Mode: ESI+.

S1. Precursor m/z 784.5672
strong (>30%): 184.0733
medium (5-30%): 784.5605 [C44H83NO6PS+ precursor] 782.5784 196.0733 185.0762 104.1070 [C5H14NO+]
weak (<5%): 132.1019 86.0967 [C5H12N+]
Annotation?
[M+H]+ of C44H82NO6PS; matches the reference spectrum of C(=CCC=CCCCCC)CC=CCC=CCCCC(=O)SC(COCCCCCCCCCCCCCCCC)COP(=O)([O-])OCC[N+](C)(C)C. Branching and double-bond position are not determined by this spectrum. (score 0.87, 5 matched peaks). Observed at 17.7 min.

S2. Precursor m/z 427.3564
strong (>30%): 427.3547 [C29H47O2+ precursor] 191.1061 [C12H15O2+] 173.0959 [C12H13O+]
medium (5-30%): 409.3441 213.1270 [C15H17O+] 192.1111 184.0733 175.1116 [C12H15O+] 174.0994 145.1012 [C11H13+]
weak (<5%): 215.1426 [C15H19O+] 147.0796 [C10H11O+] 95.0860 [C7H11+]
Annotation?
Ion C29H47O2+, likely [M+H]+ of C29H46O2; structure open. Class: Steroids and steroid derivatives. Confidence 0.97. Observed at 18.0 min.
Structure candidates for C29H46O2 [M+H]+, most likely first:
  CCC(CCC(C)C1CCC2C3=C(CCC21C)C1(C)CCC(O)CC1=CC3=O)C(C)C, p=0.31
  other, p=0.69

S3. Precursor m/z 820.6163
strong (>30%): 184.0734
medium (5-30%): 820.6186 [C48H87NO7P+ precursor] 411.3256 [C28H43O2+] 277.1803 [C17H25O3+] 185.0763
weak (<5%): 249.1845 191.1071 137.0597 86.0964 [C5H12N+]
Identity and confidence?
Ion C48H87NO7P+, likely [M+H]+ of C48H86NO7P; structure open. Class: Glycerophospholipids. Confidence 0.91. Observed at 16.8 min.

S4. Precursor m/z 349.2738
strong (>30%): 349.2739 [C22H37O3+ precursor] 179.1431 [C12H19O+ loss of C10H18O2] 123.0805 [C8H11O+]
medium (5-30%): 293.2130 180.1467 135.0810 [C9H11O+] 109.0646 [C7H9O+] 95.0858 [C7H11+]
weak (<5%): 124.0846
Annotation?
Composition C22H37O3+; not identified further. Confidence 1.00. Observed at 14.1 min.

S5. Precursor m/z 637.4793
strong (>30%): 637.4794 [C41H65O5+ precursor] 335.2571 [C21H35O3+]
medium (5-30%): 359.2563 285.2202 [C20H29O+] 201.1640 [C15H21+] 184.0733 175.1477 [C13H19+] 173.1320 [C13H17+] 145.1002 [C11H13+] 135.1174 [C10H15+] 131.0857 [C10H11+] 121.1005 [C9H13+] 109.1005 [C8H13+] 107.0853 [C8H11+] 95.0852 [C7H11+] 93.0695 [C7H9+] 91.0542 [C7H7+] 81.0696 [C6H9+]
What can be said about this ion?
Ion C41H65O5+, likely [M+H]+ of C41H64O5; structure open. Class: Glycerolipids. Confidence 0.91. Observed at 18.5 min.

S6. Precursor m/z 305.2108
strong (>30%): 137.0600 [C8H9O2+ loss of C11H20O]
medium (5-30%): 305.2107 [C19H29O3+ precursor] 277.2158 [C18H29O2+ loss of CO] 259.2068 138.0631 111.0447 [C6H7O2+ loss of C13H22O] 109.0651 [C7H9O+ loss of C12H20O2] 95.0860 [C7H11+] 91.0548 [C7H7+] 81.0703 [C6H9+]
weak (<5%): 119.0859 [C9H11+ loss of C10H18O3] 79.0548 [C6H7+]
Best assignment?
Composition C19H29O3+; not identified further. Confidence 0.98. Observed at 13.1 min.

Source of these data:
Organism: Orbicella faveolata
Mass spectrometer: impact II
Preparation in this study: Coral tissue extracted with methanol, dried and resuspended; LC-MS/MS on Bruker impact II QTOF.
Time: Winter
Material: coral tissue extract
Treatment: amoxicillin
Health: healthy (SCTLD absent)
Setting: ECA
Study: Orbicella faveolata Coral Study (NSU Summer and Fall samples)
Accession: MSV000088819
